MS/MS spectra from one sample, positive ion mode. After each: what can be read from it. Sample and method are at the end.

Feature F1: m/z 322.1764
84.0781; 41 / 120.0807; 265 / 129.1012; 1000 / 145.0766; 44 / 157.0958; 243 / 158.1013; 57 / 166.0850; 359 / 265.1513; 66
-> Ion C16H24N3O4+, likely [M+H]+ of C16H23N3O4; structure open. It comes off at 1.6 min.
Assigned peaks: 265.1513 C14H21N2O3+ (loss of C2H3NO); 166.0850 C9H12NO2+; 157.0958 C7H13N2O2+; 145.0766 C9H9N2+; 129.1012 C6H13N2O+; 120.0807 C8H10N+

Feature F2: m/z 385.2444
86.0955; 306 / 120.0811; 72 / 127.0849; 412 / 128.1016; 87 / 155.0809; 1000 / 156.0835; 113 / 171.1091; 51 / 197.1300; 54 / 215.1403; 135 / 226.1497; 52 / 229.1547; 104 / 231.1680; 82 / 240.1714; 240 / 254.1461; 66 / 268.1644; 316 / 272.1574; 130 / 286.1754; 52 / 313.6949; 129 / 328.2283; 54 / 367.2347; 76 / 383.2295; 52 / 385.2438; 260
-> Ion C18H33N4O5+, likely [M+H]+ of C18H32N4O5; structure open. It comes off at 1.7 min.
Assigned peaks: 385.2438 precursor; 367.2347 C18H31N4O4+ (loss of H2O); 286.1754 C13H24N3O4+ (loss of C5H9NO); 272.1574 C12H22N3O4+; 268.1644 C13H22N3O3+; 240.1714 C12H22N3O2+; 231.1680 C11H23N2O3+; 229.1547 C11H21N2O3+; 155.0809 C7H11N2O2+; 127.0849 C6H11N2O+; 120.0811 C8H10N+; 86.0955 C5H12N+

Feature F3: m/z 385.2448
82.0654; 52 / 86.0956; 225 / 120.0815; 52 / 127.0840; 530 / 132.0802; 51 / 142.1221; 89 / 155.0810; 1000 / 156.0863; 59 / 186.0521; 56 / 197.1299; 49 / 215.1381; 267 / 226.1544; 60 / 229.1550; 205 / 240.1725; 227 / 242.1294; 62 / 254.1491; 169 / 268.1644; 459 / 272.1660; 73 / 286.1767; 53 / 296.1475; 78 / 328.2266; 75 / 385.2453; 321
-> Ion C18H33N4O5+, likely [M+H]+ of C18H32N4O5; structure open. It comes off at 1.7 min.
Assigned peaks: 385.2453 precursor; 296.1475 C15H22NO5+ (loss of C3H11N3); 286.1767 C13H24N3O4+ (loss of C5H9NO); 272.1660 C17H22NO2+; 268.1644 C13H22N3O3+; 254.1491 C12H20N3O3+; 229.1550 C11H21N2O3+; 226.1544 C11H20N3O2+; 215.1381 C10H19N2O3+; 155.0810 C7H11N2O2+; 142.1221 C8H16NO+; 132.0802 C9H10N+; 120.0815 C8H10N+; 86.0956 C5H12N+; 82.0654 C5H8N+

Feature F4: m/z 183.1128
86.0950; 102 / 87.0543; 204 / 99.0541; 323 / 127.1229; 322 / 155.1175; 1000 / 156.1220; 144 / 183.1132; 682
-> Composition C9H15N2O2+; not identified further. It comes off at 1.8 min.
Assigned peaks: 183.1132 precursor; 155.1175 C8H15N2O+ (loss of CO); 127.1229 C7H15N2+ (loss of C2O2); 99.0541 C4H7N2O+ (loss of C5H8O); 87.0543 C3H7N2O+ (loss of C6H8O); 86.0950 C5H12N+ (loss of C4H3NO2)

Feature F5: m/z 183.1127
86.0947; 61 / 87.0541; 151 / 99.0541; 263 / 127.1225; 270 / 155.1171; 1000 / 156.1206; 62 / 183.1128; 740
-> Composition C9H15N2O2+; not identified further. It comes off at 1.8 min.
Assigned peaks: 183.1128 precursor; 155.1171 C8H15N2O+ (loss of CO); 127.1225 C7H15N2+ (loss of C2O2); 99.0541 C4H7N2O+ (loss of C5H8O); 87.0541 C3H7N2O+ (loss of C6H8O); 86.0947 C5H12N+ (loss of C4H3NO2)

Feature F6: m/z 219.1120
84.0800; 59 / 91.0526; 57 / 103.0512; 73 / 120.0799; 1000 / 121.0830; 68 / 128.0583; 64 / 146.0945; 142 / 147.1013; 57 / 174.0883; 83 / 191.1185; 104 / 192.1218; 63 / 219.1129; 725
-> Ion C12H15N2O2+, likely [M+H]+ of C12H14N2O2; structure open. It comes off at 1.8 min.
Structure candidates for C12H14N2O2 [M+H]+, most likely first: Cyclo(L-Phe-Ala), CC1NC(=O)C(Cc2ccccc2)NC1=O (52%); none of these (48%)
Assigned peaks: 219.1129 precursor; 191.1185 C11H15N2O+ (loss of CO); 146.0945 C10H12N+ (loss of C2H3NO2); 120.0799 C8H10N+ (loss of C4H5NO2); 103.0512 C3H7N2O2+; 91.0526 C7H7+; 84.0800 C5H10N+

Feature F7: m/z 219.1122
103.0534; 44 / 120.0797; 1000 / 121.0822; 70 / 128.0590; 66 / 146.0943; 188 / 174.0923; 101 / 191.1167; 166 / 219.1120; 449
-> Ion C12H15N2O2+, likely [M+H]+ of C12H14N2O2; structure open. It comes off at 1.9 min.
Structure candidates for C12H14N2O2 [M+H]+, most likely first: Cyclo(L-Phe-Ala), CC1NC(=O)C(Cc2ccccc2)NC1=O (45%); none of these (55%)
Assigned peaks: 219.1120 precursor; 191.1167 C11H15N2O+ (loss of CO); 174.0923 C11H12NO+ (loss of CH3NO); 120.0797 C8H10N+ (loss of C4H5NO2); 103.0534 C8H7+

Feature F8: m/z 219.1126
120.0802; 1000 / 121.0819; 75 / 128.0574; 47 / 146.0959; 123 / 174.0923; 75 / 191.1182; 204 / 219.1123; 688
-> Composition C12H15N2O2+; not identified further. It comes off at 1.9 min.
Assigned peaks: 219.1123 precursor; 191.1182 C11H15N2O+ (loss of CO); 174.0923 C11H12NO+ (loss of CH3NO); 146.0959 C10H12N+ (loss of C2H3NO2); 120.0802 C8H10N+ (loss of C4H5NO2)

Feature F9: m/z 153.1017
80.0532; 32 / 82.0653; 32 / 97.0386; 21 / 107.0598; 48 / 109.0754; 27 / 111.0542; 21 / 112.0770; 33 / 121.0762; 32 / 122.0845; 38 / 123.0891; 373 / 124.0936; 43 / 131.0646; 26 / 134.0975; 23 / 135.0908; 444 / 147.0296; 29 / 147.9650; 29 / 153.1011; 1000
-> Ion C8H13N2O+, likely [M+H]+ of C8H12N2O; structure open. It comes off at 1.9 min.
Structure candidates for C8H12N2O [M+H]+, most likely first: 2-(3,6-dimethylpyrazin-2-yl)ethanol, Cc1cnc(C)c(CCO)n1 (30%); 2-(5,6-dimethylpyrazin-2-yl)ethanol, Cc1ncc(CCO)nc1C (7%); Cc1cnc(CCO)c(C)n1 (in silico) (6%); none of these (57%)
Assigned peaks: 153.1011 precursor; 135.0908 C8H11N2+ (loss of H2O); 121.0762 C7H9N2+ (loss of CH4O); 112.0770 C6H10NO+ (loss of C2H3N); 111.0542 C5H7N2O+ (loss of C3H6); 109.0754 C6H9N2+ (loss of C2H4O); 107.0598 C6H7N2+ (loss of C2H6O); 97.0386 C4H5N2O+ (loss of C4H8); 82.0653 C5H8N+ (loss of C3H5NO)

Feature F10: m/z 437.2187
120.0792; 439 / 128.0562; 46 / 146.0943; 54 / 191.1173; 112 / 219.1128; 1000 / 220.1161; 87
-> Composition C24H29N4O4+; not identified further. Likely class: Carboxylic acids and derivatives. It comes off at 1.9 min.
Assigned peaks: 219.1128 C12H15N2O2+; 191.1173 C11H15N2O+; 120.0792 C8H10N+

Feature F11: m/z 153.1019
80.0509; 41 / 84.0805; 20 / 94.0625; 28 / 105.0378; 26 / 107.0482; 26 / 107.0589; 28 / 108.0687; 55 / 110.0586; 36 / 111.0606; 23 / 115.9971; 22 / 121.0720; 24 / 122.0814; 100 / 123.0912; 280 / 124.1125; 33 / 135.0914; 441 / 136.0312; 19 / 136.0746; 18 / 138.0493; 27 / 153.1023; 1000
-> Ion C8H13N2O+, likely [M+H]+ of C8H12N2O; structure open. It comes off at 1.9 min.
Structure candidates for C8H12N2O [M+H]+, most likely first: 2-(3,6-dimethylpyrazin-2-yl)ethanol, Cc1cnc(C)c(CCO)n1 (30%); 2-(5,6-dimethylpyrazin-2-yl)ethanol, Cc1ncc(CCO)nc1C (7%); Cc1cnc(CCO)c(C)n1 (in silico) (6%); none of these (57%)
Assigned peaks: 153.1023 precursor; 136.0746 C8H10NO+ (loss of NH3); 135.0914 C8H11N2+ (loss of H2O); 123.0912 C7H11N2+ (loss of CH2O); 110.0586 C6H8NO+ (loss of C2H5N); 107.0589 C6H7N2+ (loss of C2H6O); 107.0482 C7H7O+ (loss of CH6N2); 84.0805 C5H10N+ (loss of C3H3NO); 80.0509 C5H6N+ (loss of C3H7NO)

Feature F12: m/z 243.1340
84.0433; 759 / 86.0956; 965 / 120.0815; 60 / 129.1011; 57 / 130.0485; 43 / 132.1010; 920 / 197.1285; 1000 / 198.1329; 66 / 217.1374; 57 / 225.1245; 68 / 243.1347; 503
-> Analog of Pyroglutamylvaline (CC(C)C(NC(=O)C1CCC(=O)N1)C(=O)O); mass difference +14.0157, +CH2. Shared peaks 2, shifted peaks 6. Formula C11H18N2O4, [M+H]+. Likely change: one more CH2 (methylated form or homolog). The scaffold is a hypothesis. It comes off at 1.9 min.
Assigned peaks: 243.1347 precursor; 225.1245 C11H17N2O3+ (loss of H2O); 197.1285 C10H17N2O2+ (loss of CH2O2); 132.1010 C6H14NO2+; 86.0956 C5H12N+; 84.0433 C4H6NO+

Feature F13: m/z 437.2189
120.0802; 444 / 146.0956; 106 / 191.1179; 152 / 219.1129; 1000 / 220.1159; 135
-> Composition C24H29N4O4+; not identified further. It comes off at 1.9 min.
Assigned peaks: 219.1129 C12H15N2O2+; 191.1179 C11H15N2O+; 146.0956 C10H12N+; 120.0802 C8H10N+

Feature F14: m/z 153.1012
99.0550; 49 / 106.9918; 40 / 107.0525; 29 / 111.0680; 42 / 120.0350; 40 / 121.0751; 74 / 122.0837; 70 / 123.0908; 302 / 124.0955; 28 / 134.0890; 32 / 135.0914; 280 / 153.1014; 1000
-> Ion C8H13N2O+, likely [M+H]+ of C8H12N2O; structure open. It comes off at 2.0 min.
Structure candidates for C8H12N2O [M+H]+, most likely first: 2-(3,6-dimethylpyrazin-2-yl)ethanol, Cc1cnc(C)c(CCO)n1 (30%); 2-(5,6-dimethylpyrazin-2-yl)ethanol, Cc1ncc(CCO)nc1C (7%); Cc1cnc(CCO)c(C)n1 (in silico) (6%); none of these (57%)
Assigned peaks: 153.1014 precursor; 135.0914 C8H11N2+ (loss of H2O); 123.0908 C7H11N2+ (loss of CH2O); 121.0751 C7H9N2+ (loss of CH4O); 99.0550 C4H7N2O+ (loss of C4H6)

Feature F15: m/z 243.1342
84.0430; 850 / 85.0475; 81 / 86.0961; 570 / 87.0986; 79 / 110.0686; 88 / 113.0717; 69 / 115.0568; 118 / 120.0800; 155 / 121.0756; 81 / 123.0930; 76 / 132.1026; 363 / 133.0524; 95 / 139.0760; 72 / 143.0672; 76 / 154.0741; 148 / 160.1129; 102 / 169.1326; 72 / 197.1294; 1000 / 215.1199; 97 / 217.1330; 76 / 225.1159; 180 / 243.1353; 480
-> Composition C11H19N2O4+; not identified further. It comes off at 2.0 min.
Assigned peaks: 243.1353 precursor; 197.1294 C10H17N2O2+ (loss of CH2O2); 169.1326 C9H17N2O+ (loss of C2H2O3); 139.0760 C8H11O2+; 132.1026 C6H14NO2+; 123.0930 C7H11N2+; 121.0756 C7H9N2+; 120.0800 C8H10N+; 113.0717 C5H9N2O+; 86.0961 C5H12N+; 84.0430 C4H6NO+

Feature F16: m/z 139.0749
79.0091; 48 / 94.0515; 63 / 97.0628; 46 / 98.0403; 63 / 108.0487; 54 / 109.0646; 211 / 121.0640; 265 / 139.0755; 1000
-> Ion C8H11O2+, likely [M+H]+ of C8H10O2; structure open. It comes off at 8.9 min.
Structure candidates for C8H10O2 [M+H]+, most likely first: Anisyl alcohol, COc1ccc(CO)cc1 (44%); 3-Methoxybenzyl alcohol, COc1cccc(CO)c1 (5%); 3-methyl-1,3,6,6a-tetrahydrocyclopenta[c]furan-5-one, CC1OCC2CC(=O)C=C21 (5%); none of these (46%)
Assigned peaks: 139.0755 precursor; 121.0640 C8H9O+ (loss of H2O); 109.0646 C7H9O+ (loss of CH2O)

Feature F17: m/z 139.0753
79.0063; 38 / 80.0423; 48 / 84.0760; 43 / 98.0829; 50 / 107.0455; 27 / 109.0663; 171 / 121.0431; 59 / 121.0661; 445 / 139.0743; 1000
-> Ion C8H11O2+, likely [M+H]+ of C8H10O2; structure open. It comes off at 8.9 min.
Structure candidates for C8H10O2 [M+H]+, most likely first: Anisyl alcohol, COc1ccc(CO)cc1 (49%); none of these (51%)
Assigned peaks: 139.0743 precursor; 121.0661 C8H9O+ (loss of H2O)

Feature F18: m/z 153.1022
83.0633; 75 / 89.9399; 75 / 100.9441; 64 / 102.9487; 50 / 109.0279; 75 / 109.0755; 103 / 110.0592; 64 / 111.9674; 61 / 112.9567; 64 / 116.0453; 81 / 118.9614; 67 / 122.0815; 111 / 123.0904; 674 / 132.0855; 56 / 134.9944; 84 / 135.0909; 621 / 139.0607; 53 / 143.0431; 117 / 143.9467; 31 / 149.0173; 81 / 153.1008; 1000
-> Ion C8H13N2O+, likely [M+H]+ of C8H12N2O; structure open. It comes off at 10.3 min.
Assigned peaks: 153.1008 precursor; 135.0909 C8H11N2+ (loss of H2O); 123.0904 C7H11N2+ (loss of CH2O); 110.0592 C6H8NO+ (loss of C2H5N); 109.0755 C6H9N2+ (loss of C2H4O)

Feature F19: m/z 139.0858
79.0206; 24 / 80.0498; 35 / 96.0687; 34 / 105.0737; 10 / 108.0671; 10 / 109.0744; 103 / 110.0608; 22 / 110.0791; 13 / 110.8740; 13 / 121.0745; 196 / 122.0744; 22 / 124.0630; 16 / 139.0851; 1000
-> Composition C7H11N2O+; not identified further. It comes off at 11.0 min.
Assigned peaks: 139.0851 precursor; 121.0745 C7H9N2+ (loss of H2O); 110.0608 C6H8NO+ (loss of CH3N); 109.0744 C6H9N2+ (loss of CH2O); 80.0498 C5H6N+ (loss of C2H5NO)

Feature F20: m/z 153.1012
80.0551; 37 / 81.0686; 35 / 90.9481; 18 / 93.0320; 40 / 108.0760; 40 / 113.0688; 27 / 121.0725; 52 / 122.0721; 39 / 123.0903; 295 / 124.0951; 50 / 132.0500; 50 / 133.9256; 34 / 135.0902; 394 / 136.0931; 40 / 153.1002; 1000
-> Ion C8H13N2O+, likely [M+H]+ of C8H12N2O; structure open. It comes off at 11.4 min.
Structure candidates for C8H12N2O [M+H]+, most likely first: 2-(3,6-dimethylpyrazin-2-yl)ethanol, Cc1cnc(C)c(CCO)n1 (30%); 2-(5,6-dimethylpyrazin-2-yl)ethanol, Cc1ncc(CCO)nc1C (7%); Cc1cnc(CCO)c(C)n1 (in silico) (6%); none of these (57%)
Assigned peaks: 153.1002 precursor; 135.0902 C8H11N2+ (loss of H2O); 123.0903 C7H11N2+ (loss of CH2O); 93.0320 C6H5O+ (loss of C2H8N2); 81.0686 C6H9+ (loss of C2H4N2O)

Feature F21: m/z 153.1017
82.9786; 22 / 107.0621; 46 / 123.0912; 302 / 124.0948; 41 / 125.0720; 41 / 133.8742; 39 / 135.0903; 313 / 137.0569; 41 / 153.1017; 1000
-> Ion C8H13N2O+, likely [M+H]+ of C8H12N2O; structure open. It comes off at 11.4 min.
Structure candidates for C8H12N2O [M+H]+, most likely first: 2-(3,6-dimethylpyrazin-2-yl)ethanol, Cc1cnc(C)c(CCO)n1 (30%); 2-(5,6-dimethylpyrazin-2-yl)ethanol, Cc1ncc(CCO)nc1C (7%); Cc1cnc(CCO)c(C)n1 (in silico) (6%); none of these (57%)
Assigned peaks: 153.1017 precursor; 135.0903 C8H11N2+ (loss of H2O); 125.0720 C6H9N2O+ (loss of C2H4); 123.0912 C7H11N2+ (loss of CH2O)

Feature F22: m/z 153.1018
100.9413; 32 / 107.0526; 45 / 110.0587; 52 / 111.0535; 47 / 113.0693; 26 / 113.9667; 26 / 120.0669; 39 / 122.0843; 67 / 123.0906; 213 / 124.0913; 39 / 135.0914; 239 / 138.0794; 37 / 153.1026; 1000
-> Ion C8H13N2O+, likely [M+H]+ of C8H12N2O; structure open. It comes off at 11.4 min.
Structure candidates for C8H12N2O [M+H]+, most likely first: 2-(3,6-dimethylpyrazin-2-yl)ethanol, Cc1cnc(C)c(CCO)n1 (30%); 2-(5,6-dimethylpyrazin-2-yl)ethanol, Cc1ncc(CCO)nc1C (7%); Cc1cnc(CCO)c(C)n1 (in silico) (6%); none of these (57%)
Assigned peaks: 153.1026 precursor; 135.0914 C8H11N2+ (loss of H2O); 123.0906 C7H11N2+ (loss of CH2O); 113.0693 C5H9N2O+ (loss of C3H4); 111.0535 C5H7N2O+ (loss of C3H6); 110.0587 C6H8NO+ (loss of C2H5N)

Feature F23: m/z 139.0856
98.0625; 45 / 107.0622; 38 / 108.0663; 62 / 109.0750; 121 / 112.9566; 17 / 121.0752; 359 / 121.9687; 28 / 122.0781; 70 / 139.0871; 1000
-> Ion C7H11N2O+, likely [M+H]+ of C7H10N2O; structure open. It comes off at 11.5 min.
Structure candidates for C7H10N2O [M+H]+, most likely first: 2-(3-methylpyrazin-2-yl)ethanol, Cc1nccnc1CCO (15%); 2-(6-methylpyrazin-2-yl)ethanol, Cc1cncc(CCO)n1 (15%); 2-(5-methylpyrazin-2-yl)ethanol, Cc1cnc(CCO)cn1 (5%); 3-(2-methyl-1H-imidazol-5-yl)prop-2-en-1-ol, Cc1ncc(C=CCO)[nH]1 (3%); none of these (62%)
Assigned peaks: 139.0871 precursor; 121.0752 C7H9N2+ (loss of H2O); 109.0750 C6H9N2+ (loss of CH2O)

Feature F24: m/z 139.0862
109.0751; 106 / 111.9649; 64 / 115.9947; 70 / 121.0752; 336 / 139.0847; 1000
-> Ion C7H11N2O+, likely [M+H]+ of C7H10N2O; structure open. It comes off at 12.4 min.
Structure candidates for C7H10N2O [M+H]+, most likely first: [2-(methylamino)-3-pyridinyl]methanol, CNc1ncccc1CO (16%); (5-ethenyl-1-methylimidazol-2-yl)methanol, C=Cc1cnc(CO)n1C (8%); (3-amino-2-methyl-4-pyridinyl)methanol, Cc1nccc(CO)c1N (7%); (5,6-dimethylpyrazin-2-yl)methanol, Cc1ncc(CO)nc1C (4%); none of these (65%)
Assigned peaks: 139.0847 precursor; 121.0752 C7H9N2+ (loss of H2O); 109.0751 C6H9N2+ (loss of CH2O)

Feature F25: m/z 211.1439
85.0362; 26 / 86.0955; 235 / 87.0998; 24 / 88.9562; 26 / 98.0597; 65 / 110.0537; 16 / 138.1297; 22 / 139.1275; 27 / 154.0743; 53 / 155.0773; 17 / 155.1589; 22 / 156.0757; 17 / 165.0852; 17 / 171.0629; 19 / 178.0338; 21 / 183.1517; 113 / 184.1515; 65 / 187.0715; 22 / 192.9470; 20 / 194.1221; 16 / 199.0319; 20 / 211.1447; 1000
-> Composition C11H19N2O2+; not identified further. It comes off at 12.5 min.
Structure candidates for C11H18N2O2 [M+H]+, most likely first: Cyclo(proline-leucine), CC(C)CC1NC(=O)C2CCCN2C1=O (11%); none of these (89%)
Assigned peaks: 211.1447 precursor; 98.0597 C5H8NO+; 86.0955 C5H12N+

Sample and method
Organism listed for the study: Escherichia coli
Mass spectrometer: maXis 4G
Preparation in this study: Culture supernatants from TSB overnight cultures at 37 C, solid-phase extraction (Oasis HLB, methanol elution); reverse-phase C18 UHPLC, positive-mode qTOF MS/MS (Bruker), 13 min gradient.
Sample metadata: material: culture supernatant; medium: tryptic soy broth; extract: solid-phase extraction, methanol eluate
Dataset: AMG Bloom Attack
Keywords: bacteria, cultures, bloom
